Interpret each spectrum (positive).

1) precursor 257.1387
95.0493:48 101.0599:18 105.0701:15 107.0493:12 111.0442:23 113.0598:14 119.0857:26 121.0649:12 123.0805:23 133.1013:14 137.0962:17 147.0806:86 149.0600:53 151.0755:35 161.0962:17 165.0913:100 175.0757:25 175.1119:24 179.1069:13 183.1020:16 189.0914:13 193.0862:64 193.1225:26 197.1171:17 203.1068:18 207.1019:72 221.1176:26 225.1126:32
Likely formula C13H20O5 ([M+H]+, ion C13H21O5+). Estimated probability 0.81. It comes off at 6.2 min.
Peak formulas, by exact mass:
95.0493: C6H7O+
101.0599: C5H9O2+
105.0701: C8H9+
107.0493: C7H7O+
111.0442: C6H7O2+
113.0598: C6H9O2+
119.0857: C9H11+
121.0649: C8H9O+
123.0805: C8H11O+
133.1013: C10H13+
137.0962: C9H13O+
147.0806: C10H11O+
151.0755: C9H11O2+
161.0962: C11H13O+ (C2H8O4 lost)
165.0913: C10H13O2+ (C3H8O3 lost)
175.0757: C11H11O2+ (C2H10O3 lost)
175.1119: C12H15O+ (CH6O4 lost)
179.1069: C11H15O2+ (C2H6O3 lost)
183.1020: C10H15O3+ (C3H6O2 lost)
189.0914: C12H13O2+ (CH8O3 lost)
193.0862: C11H13O3+ (C2H8O2 lost)
193.1225: C12H17O2+ (CH2O2 + H2O lost)
197.1171: C11H17O3+ (C2H4O2 lost)
203.1068: C13H15O2+ (3 H2O lost)
207.1019: C12H15O3+ (CH6O2 lost)
221.1176: C13H17O3+ (2 H2O lost)
225.1126: C12H17O4+ (CH4O lost)

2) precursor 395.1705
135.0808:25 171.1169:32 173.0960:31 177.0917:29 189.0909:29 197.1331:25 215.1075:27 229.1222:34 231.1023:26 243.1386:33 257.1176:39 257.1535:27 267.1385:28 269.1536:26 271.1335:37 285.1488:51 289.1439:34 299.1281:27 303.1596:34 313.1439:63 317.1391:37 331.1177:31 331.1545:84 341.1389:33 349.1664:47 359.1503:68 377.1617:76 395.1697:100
Likely formula C20H26O8 ([M+H]+, ion C20H27O8+). Likely class: Prenol lipids. Estimated probability 0.95. It comes off at 6.2 min.
Peak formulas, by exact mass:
135.0808: C9H11O+
171.1169: C13H15+
173.0960: C12H13O+
177.0917: C11H13O2+
189.0909: C12H13O2+
197.1331: C15H17+
215.1075: C14H15O2+
229.1222: C15H17O2+
231.1023: C14H15O3+
243.1386: C16H19O2+
257.1176: C16H17O3+
257.1535: C17H21O2+
267.1385: C18H19O2+
269.1536: C18H21O2+
271.1335: C17H19O3+
285.1488: C18H21O3+
289.1439: C17H21O4+
299.1281: C18H19O4+ (C2H8O4 lost)
303.1596: C18H23O4+ (C2H4O4 lost)
313.1439: C19H21O4+ (CH6O4 lost)
317.1391: C18H21O5+ (C2H6O3 lost)
331.1177: C18H19O6+ (C2H8O2 lost)
331.1545: C19H23O5+ (CH2O2 + H2O lost)
341.1389: C20H21O5+ (3 H2O lost)
359.1503: C20H23O6+ (2 H2O lost)
395.1697: precursor

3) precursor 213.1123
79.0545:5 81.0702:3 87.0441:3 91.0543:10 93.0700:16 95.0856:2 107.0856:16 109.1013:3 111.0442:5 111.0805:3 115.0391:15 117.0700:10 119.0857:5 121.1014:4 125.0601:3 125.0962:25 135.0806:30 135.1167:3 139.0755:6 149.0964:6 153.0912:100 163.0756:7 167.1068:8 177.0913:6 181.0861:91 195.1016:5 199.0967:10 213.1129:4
The ion is C11H17O4+. Estimated probability 1.00. It comes off at 6.2 min.
Peak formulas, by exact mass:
79.0545: C6H7+
91.0543: C7H7+
93.0700: C7H9+
107.0856: C8H11+
111.0442: C6H7O2+
115.0391: C5H7O3+ (C6H10O lost)
117.0700: C9H9+ (C2H8O4 lost)
119.0857: C9H11+ (C2H6O4 lost)
125.0962: C8H13O+ (C3H4O3 lost)
135.0806: C9H11O+ (C2H6O3 lost)
139.0755: C8H11O2+ (C3H6O2 lost)
149.0964: C10H13O+ (CH2O2 + H2O lost)
153.0912: C9H13O2+ (C2H4O2 lost)
163.0756: C10H11O2+ (CH6O2 lost)
167.1068: C10H15O2+ (CH2O2 lost)
177.0913: C11H13O2+ (2 H2O lost)
181.0861: C10H13O3+ (CH4O lost)
195.1016: C11H15O3+ (H2O lost)
199.0967: C10H15O4+ (CH2 lost)
213.1129: precursor

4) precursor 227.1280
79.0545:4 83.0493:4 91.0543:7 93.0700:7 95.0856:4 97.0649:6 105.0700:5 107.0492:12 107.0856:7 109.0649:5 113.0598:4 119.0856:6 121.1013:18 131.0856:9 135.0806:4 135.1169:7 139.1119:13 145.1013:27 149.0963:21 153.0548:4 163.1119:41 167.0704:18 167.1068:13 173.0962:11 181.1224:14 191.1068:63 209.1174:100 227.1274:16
The ion is C12H19O4+. Estimated probability 1.00. It comes off at 6.2 min.
Peak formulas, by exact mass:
79.0545: C6H7+
91.0543: C7H7+
93.0700: C7H9+
95.0856: C7H11+
97.0649: C6H9O+
105.0700: C8H9+
107.0492: C7H7O+
107.0856: C8H11+
109.0649: C7H9O+
113.0598: C6H9O2+
119.0856: C9H11+
121.1013: C9H13+
131.0856: C10H11+ (C2H8O4 lost)
135.1169: C10H15+ (C2H4O4 lost)
139.1119: C9H15O+ (C3H4O3 lost)
145.1013: C11H13+ (CH6O4 lost)
149.0963: C10H13O+ (C2H6O3 lost)
163.1119: C11H15O+ (CH2O2 + H2O lost)
167.0704: C9H11O3+ (C3H8O lost)
167.1068: C10H15O2+ (C2H4O2 lost)
173.0962: C12H13O+ (3 H2O lost)
181.1224: C11H17O2+ (CH2O2 lost)
191.1068: C12H15O2+ (2 H2O lost)
209.1174: C12H17O3+ (H2O lost)
227.1274: precursor

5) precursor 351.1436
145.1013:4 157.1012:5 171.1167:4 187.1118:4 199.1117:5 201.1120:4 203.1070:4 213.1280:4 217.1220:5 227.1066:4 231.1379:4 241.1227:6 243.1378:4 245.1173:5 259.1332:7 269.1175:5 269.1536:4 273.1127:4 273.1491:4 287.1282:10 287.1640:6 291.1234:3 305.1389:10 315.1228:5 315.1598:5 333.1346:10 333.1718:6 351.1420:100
Not annotated. It comes off at 6.3 min.

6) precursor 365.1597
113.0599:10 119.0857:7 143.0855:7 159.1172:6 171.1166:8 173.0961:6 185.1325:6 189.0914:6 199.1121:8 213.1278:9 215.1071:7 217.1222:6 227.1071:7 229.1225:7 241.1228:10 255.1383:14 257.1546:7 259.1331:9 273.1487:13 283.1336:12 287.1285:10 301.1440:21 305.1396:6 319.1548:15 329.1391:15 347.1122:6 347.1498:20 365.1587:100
Likely formula C19H24O7 ([M+H]+, ion C19H25O7+). Estimated probability 0.91. It comes off at 6.2 min.
Peak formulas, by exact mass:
113.0599: C6H9O2+
119.0857: C9H11+
143.0855: C11H11+
159.1172: C12H15+
171.1166: C13H15+
173.0961: C12H13O+
185.1325: C14H17+
189.0914: C12H13O2+
199.1121: C14H15O+
213.1278: C15H17O+
215.1071: C14H15O2+
217.1222: C14H17O2+
227.1071: C15H15O2+
229.1225: C15H17O2+
241.1228: C16H17O2+
255.1383: C17H19O2+
257.1546: C17H21O2+
259.1331: C16H19O3+
273.1487: C17H21O3+ (C2H4O4 lost)
283.1336: C18H19O3+ (CH6O4 lost)
287.1285: C17H19O4+ (C2H6O3 lost)
301.1440: C18H21O4+ (CH2O2 + H2O lost)
305.1396: C17H21O5+ (C2H4O2 lost)
319.1548: C18H23O5+ (CH2O2 lost)
329.1391: C19H21O5+ (2 H2O lost)
347.1498: C19H23O6+ (H2O lost)
365.1587: precursor

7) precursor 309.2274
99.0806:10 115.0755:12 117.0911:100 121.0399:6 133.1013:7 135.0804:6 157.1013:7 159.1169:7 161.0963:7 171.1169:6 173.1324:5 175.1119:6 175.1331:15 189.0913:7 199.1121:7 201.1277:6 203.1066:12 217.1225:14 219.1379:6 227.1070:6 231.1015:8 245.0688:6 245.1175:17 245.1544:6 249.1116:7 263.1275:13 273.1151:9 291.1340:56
Likely formula C15H32O6 ([M+H]+, ion C15H33O6+). Estimated probability 0.96. It comes off at 6.2 min.
Peak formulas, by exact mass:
99.0806: C6H11O+
115.0755: C6H11O2+
117.0911: C6H13O2+
133.1013: C10H13+
135.0804: C9H11O+
157.1013: C12H13+
159.1169: C12H15+
161.0963: C11H13O+
175.1331: C9H19O3+

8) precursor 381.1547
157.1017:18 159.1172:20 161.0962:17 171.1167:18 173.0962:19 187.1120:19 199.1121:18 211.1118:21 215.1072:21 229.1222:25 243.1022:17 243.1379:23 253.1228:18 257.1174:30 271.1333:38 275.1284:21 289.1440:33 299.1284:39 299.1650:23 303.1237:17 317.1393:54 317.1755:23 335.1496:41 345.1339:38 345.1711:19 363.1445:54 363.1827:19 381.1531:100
Likely formula C19H24O8 ([M+H]+, ion C19H25O8+). Estimated probability 0.95. It comes off at 6.2 min.
Peak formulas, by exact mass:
157.1017: C12H13+
159.1172: C12H15+
161.0962: C11H13O+
171.1167: C13H15+
173.0962: C12H13O+
187.1120: C13H15O+
199.1121: C14H15O+
211.1118: C15H15O+
215.1072: C14H15O2+
229.1222: C15H17O2+
243.1022: C15H15O3+
243.1379: C16H19O2+
253.1228: C17H17O2+
257.1174: C16H17O3+
271.1333: C17H19O3+
275.1284: C16H19O4+
289.1440: C17H21O4+ (C2H4O4 lost)
299.1284: C18H19O4+ (CH6O4 lost)
303.1237: C17H19O5+ (C2H6O3 lost)
317.1393: C18H21O5+ (CH2O2 + H2O lost)
335.1496: C18H23O6+ (CH2O2 lost)
345.1339: C19H21O6+ (2 H2O lost)
363.1445: C19H23O7+ (H2O lost)
381.1531: precursor

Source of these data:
Source given for the study: environmental samples
Mass spectrometer: Q Exactive
Sample: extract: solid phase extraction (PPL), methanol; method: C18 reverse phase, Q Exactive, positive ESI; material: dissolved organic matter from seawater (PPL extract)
Dataset: Lab ETNP 2017 and 2018
